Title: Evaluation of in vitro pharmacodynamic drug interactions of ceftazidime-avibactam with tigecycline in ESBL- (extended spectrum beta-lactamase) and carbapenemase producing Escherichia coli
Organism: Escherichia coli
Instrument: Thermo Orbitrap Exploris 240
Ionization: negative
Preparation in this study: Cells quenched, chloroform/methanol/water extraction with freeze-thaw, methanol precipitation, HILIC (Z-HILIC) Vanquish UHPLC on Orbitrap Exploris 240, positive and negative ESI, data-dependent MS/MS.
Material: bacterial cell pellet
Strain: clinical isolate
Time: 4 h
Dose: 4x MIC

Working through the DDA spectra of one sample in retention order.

spec = Spectrum(id=1, rtSec=1165, precursor=130.0412, energy=77, charge="1-", x=[64.0068, 65.0147, 66.9132, 70.0016, 88.0194, 89.0148, 103.0303, 130.0414], y=[8, 41, 5, 6, 10, 14, 8, 100], ion=["C3N2-•", "C3HN2- (C4H3N lost)", "", "", "", "", "", "C7H4N3- precursor"])
Call: Ion formula C7H4N3-; adduct and structure open. Confidence 1.00.

spec = Spectrum(id=2, rtSec=1166, precursor=186.0788, energy=77, charge="1-", x=[65.0150, 121.0526, 123.9414, 125.0967, 159.0677, 186.0786], y=[53, 100, 40, 36, 51, 87], ion=["C3HN2- (C6H7N3 lost)", "C5H5N4- (C4H3N lost)", "", "", "C8H7N4- (HCN lost)", "C9H8N5- precursor"])
Call: Ion formula C9H8N5-; adduct and structure open. Confidence 0.99.

spec = Spectrum(id=3, rtSec=1167, precursor=83.0251, energy=77, charge="1-", x=[40.0067, 40.0193, 41.0146, 41.9986, 65.0146, 68.0019, 83.0252], y=[9, 5, 25, 11, 2, 3, 100], ion=["", "C2H2N- (HNCO lost)", "", "CNO- (C2H3N lost)", "C3HN2- (H2O lost)", "C2N2O-•", "C3H3N2O- precursor"])
Call: Likely formula C3H4N2O ([M-H]-, ion C3H3N2O-). Confidence 0.98.
Candidates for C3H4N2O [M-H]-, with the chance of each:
- N-cyanoacetamide, CC(=O)NC#N: 31%
- something else: 69%
